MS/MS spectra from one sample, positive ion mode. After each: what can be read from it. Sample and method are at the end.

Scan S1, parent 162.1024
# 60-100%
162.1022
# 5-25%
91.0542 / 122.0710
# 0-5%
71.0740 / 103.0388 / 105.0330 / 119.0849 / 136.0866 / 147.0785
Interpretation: The ion is C9H12N3+. RT = 9.5 min.
Peak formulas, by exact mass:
- 91.0542 = C7H7+ (loss of C2H5N3)
- 122.0710 = C6H8N3+ (loss of C3H4)
- 136.0866 = C7H10N3+ (loss of C2H2)
- 147.0785 = C8H9N3+•
- 162.1022 = precursor

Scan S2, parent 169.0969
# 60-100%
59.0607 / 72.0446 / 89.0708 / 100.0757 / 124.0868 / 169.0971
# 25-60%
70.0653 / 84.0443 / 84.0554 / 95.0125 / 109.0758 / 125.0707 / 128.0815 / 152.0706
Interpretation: Likely formula C8H12N2O2 ([M+H]+, ion C8H13N2O2+). RT = 9.4 min.
Peak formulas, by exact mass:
- 59.0607 = C2H7N2+
- 70.0653 = C4H8N+ (loss of C4H5NO2)
- 72.0446 = C3H6NO+ (loss of C5H7NO)
- 84.0443 = C4H6NO+ (loss of C4H7NO)
- 89.0708 = C3H9N2O+ (loss of C5H4O)
- 95.0125 = C5H3O2+ (loss of C3H10N2)
- 100.0757 = C5H10NO+ (loss of C3H3NO)
- 109.0758 = C6H9N2+ (loss of C2H4O2)
- 125.0707 = C6H9N2O+ (loss of C2H4O)
- 152.0706 = C8H10NO2+ (loss of NH3)
- 169.0971 = precursor
Structure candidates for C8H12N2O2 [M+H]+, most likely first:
- N-(3-aminopropyl)furan-2-carboxamide, NCCCNC(=O)c1ccco1, p=26%
- none of these, p=74%

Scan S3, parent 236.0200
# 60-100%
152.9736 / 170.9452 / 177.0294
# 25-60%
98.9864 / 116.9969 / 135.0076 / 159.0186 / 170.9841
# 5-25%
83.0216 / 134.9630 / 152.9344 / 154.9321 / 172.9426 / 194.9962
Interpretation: Not annotated. RT = 6.9 min

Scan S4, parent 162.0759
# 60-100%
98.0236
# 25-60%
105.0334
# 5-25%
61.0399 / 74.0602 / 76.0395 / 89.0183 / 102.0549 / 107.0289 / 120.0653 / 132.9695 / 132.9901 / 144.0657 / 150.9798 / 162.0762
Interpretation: Likely formula C6H11NO4 ([M+H]+, ion C6H12NO4+). RT = 7.3 min.
Peak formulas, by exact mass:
- 74.0602 = C3H8NO+ (loss of C3H4O3)
- 76.0395 = C2H6NO2+ (loss of C4H6O2)
- 98.0236 = C4H4NO2+ (loss of C2H8O2)
- 102.0549 = C4H8NO2+ (loss of C2H4O2)
- 120.0653 = C4H10NO3+ (loss of C2H2O)
- 144.0657 = C6H10NO3+ (loss of H2O)
- 162.0762 = precursor
Structure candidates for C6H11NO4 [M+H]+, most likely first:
- N-acetyl-threonine, CC(=O)NC(C(=O)O)C(C)O, p=6%
- 3-hydroxybutyroyl glycine, CC(O)CC(=O)NCC(=O)O, p=4%
- none of these, p=90%

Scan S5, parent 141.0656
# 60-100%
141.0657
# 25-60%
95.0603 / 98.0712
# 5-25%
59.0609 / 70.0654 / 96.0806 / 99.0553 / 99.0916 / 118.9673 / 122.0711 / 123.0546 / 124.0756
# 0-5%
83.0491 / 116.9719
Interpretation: Likely formula C6H8N2O2 ([M+H]+, ion C6H9N2O2+). RT = 10.6 min.
Peak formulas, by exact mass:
- 59.0609 = C2H7N2+ (loss of C4H2O2)
- 70.0654 = C4H8N+ (loss of C2HNO2)
- 83.0491 = C5H7O+ (loss of CH2N2O)
- 95.0603 = C5H7N2+ (loss of CH2O2)
- 99.0553 = C4H7N2O+ (loss of C2H2O)
- 123.0546 = C6H7N2O+ (loss of H2O)
- 141.0657 = precursor
Structure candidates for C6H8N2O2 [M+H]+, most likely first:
- Methylimidazoleacetic acid, Cn1cnc(CC(=O)O)c1, p=45%
- imidazole propionate, O=C(O)CCc1c[nH]cn1, p=8%
- none of these, p=47%

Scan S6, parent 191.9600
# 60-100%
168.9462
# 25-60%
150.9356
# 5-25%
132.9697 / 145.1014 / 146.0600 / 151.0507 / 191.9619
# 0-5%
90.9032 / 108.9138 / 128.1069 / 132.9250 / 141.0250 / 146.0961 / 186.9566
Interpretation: Not annotated. RT = 6.6 min

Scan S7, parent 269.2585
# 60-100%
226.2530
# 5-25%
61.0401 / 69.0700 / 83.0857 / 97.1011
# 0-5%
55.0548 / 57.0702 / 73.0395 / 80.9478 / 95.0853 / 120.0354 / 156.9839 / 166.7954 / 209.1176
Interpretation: Best ion formula, uncertain: C16H33N2O+. RT = 6.3 min.
Peak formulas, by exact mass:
- 55.0548 = C4H7+
- 69.0700 = C5H9+
- 83.0857 = C6H11+
- 97.1011 = C7H13+
- 226.2530 = C15H32N+ (loss of HNCO)

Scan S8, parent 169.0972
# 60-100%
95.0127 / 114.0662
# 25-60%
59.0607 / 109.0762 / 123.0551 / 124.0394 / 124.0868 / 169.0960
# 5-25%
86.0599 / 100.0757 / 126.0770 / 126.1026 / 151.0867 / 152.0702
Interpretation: Likely formula C8H12N2O2 ([M+H]+, ion C8H13N2O2+). RT = 8.8 min.
Peak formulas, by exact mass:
- 59.0607 = C2H7N2+
- 86.0599 = C4H8NO+ (loss of C4H5NO)
- 95.0127 = C5H3O2+ (loss of C3H10N2)
- 100.0757 = C5H10NO+ (loss of C3H3NO)
- 109.0762 = C6H9N2+ (loss of C2H4O2)
- 123.0551 = C6H7N2O+ (loss of C2H6O)
- 124.0394 = C6H6NO2+ (loss of C2H7N)
- 151.0867 = C8H11N2O+ (loss of H2O)
- 152.0702 = C8H10NO2+ (loss of NH3)
- 169.0960 = precursor
Structure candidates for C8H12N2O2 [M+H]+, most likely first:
- N-(3-aminopropyl)furan-2-carboxamide, NCCCNC(=O)c1ccco1, p=49%
- none of these, p=51%

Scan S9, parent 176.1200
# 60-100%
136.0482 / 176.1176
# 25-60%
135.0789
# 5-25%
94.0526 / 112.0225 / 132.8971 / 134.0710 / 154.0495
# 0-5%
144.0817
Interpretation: No confident match or formula. RT = 9.7 min

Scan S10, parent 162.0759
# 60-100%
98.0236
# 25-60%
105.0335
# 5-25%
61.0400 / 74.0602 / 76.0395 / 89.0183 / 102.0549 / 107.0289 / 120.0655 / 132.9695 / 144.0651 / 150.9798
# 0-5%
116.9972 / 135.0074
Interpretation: Likely formula C6H11NO4 ([M+H]+, ion C6H12NO4+). RT = 6.7 min.
Peak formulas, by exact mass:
- 74.0602 = C3H8NO+ (loss of C3H4O3)
- 76.0395 = C2H6NO2+ (loss of C4H6O2)
- 98.0236 = C4H4NO2+ (loss of C2H8O2)
- 102.0549 = C4H8NO2+ (loss of C2H4O2)
- 120.0655 = C4H10NO3+ (loss of C2H2O)
- 144.0651 = C6H10NO3+ (loss of H2O)
Structure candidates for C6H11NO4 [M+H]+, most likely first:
- N-acetyl-threonine, CC(=O)NC(C(=O)O)C(C)O, p=6%
- 3-hydroxybutyroyl glycine, CC(O)CC(=O)NCC(=O)O, p=4%
- none of these, p=90%

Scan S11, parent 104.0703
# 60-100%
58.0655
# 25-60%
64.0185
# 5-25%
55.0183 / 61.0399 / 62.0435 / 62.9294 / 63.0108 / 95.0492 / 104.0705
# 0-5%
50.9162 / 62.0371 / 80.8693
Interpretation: Likely formula C4H9NO2 ([M+H]+, ion C4H10NO2+). Likely class: Carboxylic acids and derivatives. RT = 11.4 min.
Peak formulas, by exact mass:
- 55.0183 = C3H3O+ (loss of CH7NO)
- 58.0655 = C3H8N+ (loss of CH2O2)
- 104.0705 = precursor
Structure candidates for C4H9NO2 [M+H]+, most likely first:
- 2-aminobutyric acid, CCC(N)C(=O)O, p=21%
- Dimethylglycine, CN(C)CC(=O)O, p=8%
- none of these, p=71%

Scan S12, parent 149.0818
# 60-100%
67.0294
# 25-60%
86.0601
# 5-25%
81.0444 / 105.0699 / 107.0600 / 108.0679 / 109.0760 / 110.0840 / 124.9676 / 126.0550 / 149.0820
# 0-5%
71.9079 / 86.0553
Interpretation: The ion is C7H9N4+. RT = 9.9 min.
Peak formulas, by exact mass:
- 67.0294 = C3H3N2+ (loss of C4H6N2)
- 81.0444 = C4H5N2+ (loss of C3H4N2)
- 107.0600 = C6H7N2+ (loss of CH2N2)
- 108.0679 = C6H8N2+•
- 109.0760 = C6H9N2+ (loss of CN2)
- 149.0820 = precursor
Structure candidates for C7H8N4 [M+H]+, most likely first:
- (2,6-dimethylpyrimidin-4-yl)cyanamide, Cc1cc(NC#N)nc(C)n1, p=44%
- (4,6-Dimethylpyrimidin-2-yl)cyanamide, Cc1cc(C)nc(NC#N)n1, p=12%
- 5,7-dimethyl-[1,2,4]triazolo[1,5-a]pyrimidine, Cc1cc(C)n2ncnc2n1, p=9%
- none of these, p=35%

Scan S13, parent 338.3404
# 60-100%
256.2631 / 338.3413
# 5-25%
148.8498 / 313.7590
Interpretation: The ion is C22H44NO+. RT = 8.8 min.
Peak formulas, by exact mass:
- 256.2631 = C16H34NO+ (loss of C6H10)
- 338.3413 = precursor
Structure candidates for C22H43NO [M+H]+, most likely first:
- N-cyclohexylhexadecanamide, CCCCCCCCCCCCCCCC(=O)NC1CCCCC1, p=24%
- none of these, p=76%

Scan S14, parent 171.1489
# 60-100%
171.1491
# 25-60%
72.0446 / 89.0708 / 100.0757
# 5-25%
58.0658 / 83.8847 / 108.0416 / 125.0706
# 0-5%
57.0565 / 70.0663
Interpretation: Likely formula C9H18N2O ([M+H]+, ion C9H19N2O+). RT = 9.7 min.
Peak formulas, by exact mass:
- 58.0658 = C3H8N+
- 72.0446 = C3H6NO+ (loss of C6H13N)
- 89.0708 = C3H9N2O+ (loss of C6H10)
- 100.0757 = C5H10NO+ (loss of C4H9N)
- 171.1491 = precursor
Structure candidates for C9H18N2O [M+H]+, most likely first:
- 3-Cyclohexyl-1,1-dimethylurea, CN(C)C(=O)NC1CCCCC1, p=8%
- N-(3-pyrrolidin-1-ylpropyl)acetamide, CC(=O)NCCCN1CCCC1 (in silico), p=5%
- none of these, p=87%

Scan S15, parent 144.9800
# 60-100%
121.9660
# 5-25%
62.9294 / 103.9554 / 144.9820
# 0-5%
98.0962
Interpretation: Unknown. RT = 10.0 min

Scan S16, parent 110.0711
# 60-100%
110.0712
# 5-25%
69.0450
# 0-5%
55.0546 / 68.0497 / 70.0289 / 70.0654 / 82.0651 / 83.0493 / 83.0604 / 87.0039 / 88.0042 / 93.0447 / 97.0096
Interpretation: The ion is C5H8N3+. RT = 9.5 min.
Peak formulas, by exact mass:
- 55.0546 = C4H7+ (loss of CHN3)
- 68.0497 = C4H6N+ (loss of CH2N2)
- 69.0450 = C3H5N2+ (loss of C2H3N)
- 70.0654 = C4H8N+ (loss of CN2)
- 83.0604 = C4H7N2+ (loss of HCN)
- 93.0447 = C5H5N2+ (loss of NH3)
- 110.0712 = precursor

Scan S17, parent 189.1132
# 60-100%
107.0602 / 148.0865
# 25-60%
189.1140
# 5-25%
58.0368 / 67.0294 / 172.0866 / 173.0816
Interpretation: The ion is C10H13N4+. RT = 11.6 min.
Peak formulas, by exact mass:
- 67.0294 = C3H3N2+
- 107.0602 = C6H7N2+ (loss of C4H6N2)
- 148.0865 = C8H10N3+ (loss of C2H3N)
- 172.0866 = C10H10N3+ (loss of NH3)
- 173.0816 = C9H9N4+ (loss of CH4)
- 189.1140 = precursor

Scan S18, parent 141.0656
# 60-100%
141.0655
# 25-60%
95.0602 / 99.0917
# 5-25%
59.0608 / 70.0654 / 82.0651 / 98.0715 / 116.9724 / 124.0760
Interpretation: Likely formula C6H8N2O2 ([M+H]+, ion C6H9N2O2+). RT = 11.2 min.
Peak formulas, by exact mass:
- 59.0608 = C2H7N2+ (loss of C4H2O2)
- 70.0654 = C4H8N+ (loss of C2HNO2)
- 82.0651 = C5H8N+ (loss of CHNO2)
- 95.0602 = C5H7N2+ (loss of CH2O2)
- 141.0655 = precursor
Structure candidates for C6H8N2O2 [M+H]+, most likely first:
- Methylimidazoleacetic acid, Cn1cnc(CC(=O)O)c1, p=45%
- imidazole propionate, O=C(O)CCc1c[nH]cn1, p=8%
- none of these, p=47%

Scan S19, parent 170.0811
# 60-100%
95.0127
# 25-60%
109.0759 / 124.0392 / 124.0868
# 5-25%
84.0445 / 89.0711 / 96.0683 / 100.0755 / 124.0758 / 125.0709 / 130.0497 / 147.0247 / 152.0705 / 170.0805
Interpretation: The ion is C8H12NO3+. RT = 6.4 min.
Peak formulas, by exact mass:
- 84.0445 = C4H6NO+ (loss of C4H6O2)
- 95.0127 = C5H3O2+ (loss of C3H9NO)
- 100.0755 = C5H10NO+ (loss of C3H2O2)
- 124.0392 = C6H6NO2+ (loss of C2H6O)
- 124.0758 = C7H10NO+ (loss of CH2O2)
- 130.0497 = C5H8NO3+ (loss of C3H4)
- 152.0705 = C8H10NO2+ (loss of H2O)
- 170.0805 = precursor

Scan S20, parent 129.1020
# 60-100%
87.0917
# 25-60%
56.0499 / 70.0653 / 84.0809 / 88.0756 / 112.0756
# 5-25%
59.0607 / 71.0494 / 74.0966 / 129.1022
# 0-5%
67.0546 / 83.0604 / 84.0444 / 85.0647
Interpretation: The ion is C6H13N2O+. RT = 10.7 min.
Peak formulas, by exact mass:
- 56.0499 = C3H6N+ (loss of C3H7NO)
- 59.0607 = C2H7N2+ (loss of C4H6O)
- 70.0653 = C4H8N+ (loss of C2H5NO)
- 71.0494 = C4H7O+ (loss of C2H6N2)
- 74.0966 = C4H12N+ (loss of C2HNO)
- 83.0604 = C4H7N2+ (loss of C2H6O)
- 84.0444 = C4H6NO+ (loss of C2H7N)
- 84.0809 = C5H10N+ (loss of CH3NO)
- 87.0917 = C4H11N2+ (loss of C2H2O)
- 88.0756 = C4H10NO+ (loss of C2H3N)
- 112.0756 = C6H10NO+ (loss of NH3)
- 129.1022 = precursor

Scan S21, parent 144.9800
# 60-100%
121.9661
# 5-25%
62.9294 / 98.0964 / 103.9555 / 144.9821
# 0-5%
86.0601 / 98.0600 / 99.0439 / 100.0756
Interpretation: No annotation. RT = 8.5 min

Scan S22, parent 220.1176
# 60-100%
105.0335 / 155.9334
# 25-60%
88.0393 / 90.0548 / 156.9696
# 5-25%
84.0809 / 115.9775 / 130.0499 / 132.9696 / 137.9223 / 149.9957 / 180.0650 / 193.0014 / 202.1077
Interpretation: Likely formula C9H17NO5 ([M+H]+, ion C9H18NO5+). RT = 7.6 min.
Peak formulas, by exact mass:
- 84.0809 = C5H10N+
- 88.0393 = C3H6NO2+
- 90.0548 = C3H8NO2+
- 105.0335 = C7H5O+
- 130.0499 = C5H8NO3+ (loss of C4H10O2)
- 202.1077 = C9H16NO4+ (loss of H2O)
Structure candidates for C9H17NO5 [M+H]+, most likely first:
- pantothenic acid, CC(C)(CO)C(O)C(=O)NCCC(=O)O, p=8%
- 2-[(2,4-dihydroxy-3,3-dimethylbutanoyl)amino]propanoic acid, CC(NC(=O)C(O)C(C)(C)CO)C(=O)O, p=5%
- none of these, p=87%

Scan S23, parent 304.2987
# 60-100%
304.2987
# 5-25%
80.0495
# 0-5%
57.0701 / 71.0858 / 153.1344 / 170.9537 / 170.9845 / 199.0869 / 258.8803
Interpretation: [M]+ of C21H38N: Cetylpyridinium, CCCCCCCCCCCCCCCC[n+]1ccccc1, or an isomer much like it. Likely class: Pyridines and derivatives. RT = 6.7 min.
Peak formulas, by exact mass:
- 57.0701 = C4H9+
- 71.0858 = C5H11+
- 80.0495 = C5H6N+
- 304.2987 = precursor
Structure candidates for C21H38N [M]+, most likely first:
- Cetylpyridinium, CCCCCCCCCCCCCCCC[n+]1ccccc1, p=94%
- none of these, p=6%

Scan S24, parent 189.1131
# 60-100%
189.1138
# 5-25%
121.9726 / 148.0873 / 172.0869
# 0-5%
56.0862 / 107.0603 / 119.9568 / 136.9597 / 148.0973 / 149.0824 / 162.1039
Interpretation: The ion is C10H13N4+. RT = 9.4 min.
Peak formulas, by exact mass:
- 107.0603 = C6H7N2+ (loss of C4H6N2)
- 148.0873 = C8H10N3+ (loss of C2H3N)
- 149.0824 = C7H9N4+ (loss of C3H4)
- 172.0869 = C10H10N3+ (loss of NH3)
- 189.1138 = precursor

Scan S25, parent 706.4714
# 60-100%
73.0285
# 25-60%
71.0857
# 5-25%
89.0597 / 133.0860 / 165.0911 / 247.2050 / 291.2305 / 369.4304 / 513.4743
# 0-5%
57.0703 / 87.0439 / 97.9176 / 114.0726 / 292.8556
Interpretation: Likely formula C36H64O12 ([M+NH4]+, ion C36H68NO12+). RT = 7.1 min.
Peak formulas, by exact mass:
- 57.0703 = C4H9+
- 71.0857 = C5H11+
- 73.0285 = C3H5O2+
- 87.0439 = C4H7O2+
- 89.0597 = C4H9O2+
- 133.0860 = C6H13O3+
- 165.0911 = C10H13O2+
- 247.2050 = C17H27O+
- 291.2305 = C19H31O2+
Structure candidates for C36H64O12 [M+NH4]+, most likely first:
- CCCCCCCCCc1ccc(OCCOCCOCCOCCOCCOCCOCCOCCOCCOCCOC=O)cc1 (in silico), p=15%
- CCCCCCCCCc1ccc(OCCOCCOCCOCCOCCOCCOCCOCCOCCOCC(=O)OC)cc1, p=8%
- CCCCCCCCCc1ccc(OCCOCCOCCOCCOCCOCCOCCOCCOCCOCCC(=O)O)cc1, p=7%
- none of these, p=70%

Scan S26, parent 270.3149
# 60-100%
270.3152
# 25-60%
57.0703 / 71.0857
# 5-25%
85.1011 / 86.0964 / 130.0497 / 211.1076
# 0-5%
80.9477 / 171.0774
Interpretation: The ion is C18H40N+. Likely class: Organonitrogen compounds. RT = 6.9 min.
Peak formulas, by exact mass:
- 57.0703 = C4H9+
- 71.0857 = C5H11+
- 85.1011 = C6H13+
- 86.0964 = C5H12N+
- 270.3152 = precursor

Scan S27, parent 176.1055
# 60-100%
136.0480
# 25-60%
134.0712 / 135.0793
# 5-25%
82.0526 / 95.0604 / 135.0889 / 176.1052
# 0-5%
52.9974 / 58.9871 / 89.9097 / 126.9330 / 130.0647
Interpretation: No confident match or formula. RT = 10.5 min

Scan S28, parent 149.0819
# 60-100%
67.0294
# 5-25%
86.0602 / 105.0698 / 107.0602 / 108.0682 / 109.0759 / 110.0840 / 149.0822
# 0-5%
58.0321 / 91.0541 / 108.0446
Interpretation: The ion is C7H9N4+. RT = 10.8 min.
Peak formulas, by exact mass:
- 67.0294 = C3H3N2+ (loss of C4H6N2)
- 107.0602 = C6H7N2+ (loss of CH2N2)
- 108.0682 = C6H8N2+•
- 109.0759 = C6H9N2+ (loss of CN2)
- 149.0822 = precursor

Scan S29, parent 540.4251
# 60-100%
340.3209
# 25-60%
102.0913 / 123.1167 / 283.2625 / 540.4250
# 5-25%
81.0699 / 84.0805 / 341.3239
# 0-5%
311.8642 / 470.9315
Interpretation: The ion is C31H58NO6+. Likely class: Fatty Acyls. RT = 6.9 min.
Peak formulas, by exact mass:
- 81.0699 = C6H9+
- 84.0805 = C5H10N+
- 102.0913 = C5H12NO+
- 123.1167 = C9H15+
- 283.2625 = C18H35O2+
- 340.3209 = C21H42NO2+
- 540.4250 = precursor

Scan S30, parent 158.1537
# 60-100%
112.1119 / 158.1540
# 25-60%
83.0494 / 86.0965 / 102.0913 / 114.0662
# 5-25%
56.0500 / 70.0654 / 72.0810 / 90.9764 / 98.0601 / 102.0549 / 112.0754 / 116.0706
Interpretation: Likely formula C9H19NO ([M+H]+, ion C9H20NO+). RT = 9.2 min.
Peak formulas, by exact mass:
- 56.0500 = C3H6N+
- 70.0654 = C4H8N+ (loss of C5H12O)
- 72.0810 = C4H10N+ (loss of C5H10O)
- 83.0494 = C5H7O+ (loss of C4H13N)
- 86.0965 = C5H12N+ (loss of C4H8O)
- 102.0913 = C5H12NO+ (loss of C4H8)
- 112.1119 = C7H14N+ (loss of C2H6O)
- 158.1540 = precursor

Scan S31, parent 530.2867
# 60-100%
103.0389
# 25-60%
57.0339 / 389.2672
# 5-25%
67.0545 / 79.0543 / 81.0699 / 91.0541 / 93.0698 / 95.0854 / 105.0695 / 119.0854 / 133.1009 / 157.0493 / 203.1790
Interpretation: The ion is C26H45NO8P+. Likely class: Glycerophospholipids. RT = 6.2 min.
Peak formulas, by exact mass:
- 57.0339 = C3H5O+
- 67.0545 = C5H7+
- 79.0543 = C6H7+
- 81.0699 = C6H9+
- 91.0541 = C7H7+
- 93.0698 = C7H9+
- 95.0854 = C7H11+
- 103.0389 = C4H7O3+
- 105.0695 = C8H9+
- 119.0854 = C9H11+
- 133.1009 = C10H13+
- 157.0493 = C7H9O4+
- 203.1790 = C15H23+
- 389.2672 = C24H37O4+

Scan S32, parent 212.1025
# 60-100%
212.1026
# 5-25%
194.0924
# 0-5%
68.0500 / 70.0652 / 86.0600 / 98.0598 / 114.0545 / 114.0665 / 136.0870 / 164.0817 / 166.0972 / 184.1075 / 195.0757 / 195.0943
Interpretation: Likely formula C9H13N3O3 ([M+H]+, ion C9H14N3O3+). RT = 9.3 min.
Peak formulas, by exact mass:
- 70.0652 = C4H8N+
- 86.0600 = C4H8NO+
- 98.0598 = C5H8NO+
- 114.0665 = C4H8N3O+ (loss of C5H6O2)
- 136.0870 = C7H10N3+ (loss of C2H4O3)
- 164.0817 = C8H10N3O+ (loss of CH4O2)
- 166.0972 = C8H12N3O+ (loss of CH2O2)
- 194.0924 = C9H12N3O2+ (loss of H2O)
- 212.1026 = precursor

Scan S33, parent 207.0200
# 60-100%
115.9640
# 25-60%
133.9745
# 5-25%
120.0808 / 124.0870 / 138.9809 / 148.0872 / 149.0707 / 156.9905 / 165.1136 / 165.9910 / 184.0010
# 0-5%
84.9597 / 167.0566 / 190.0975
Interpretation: Unknown. RT = 8.7 min

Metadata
Organism or sample type: Homo sapiens
MS platform: Q Exactive
Preparation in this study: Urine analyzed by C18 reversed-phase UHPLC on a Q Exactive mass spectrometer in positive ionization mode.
Sample metadata: clinical group: type 1 diabetes; material: urine; method: C18 RP-UHPLC positive mode, Q Exactive
Study: SEED Grants - - Urine
Repository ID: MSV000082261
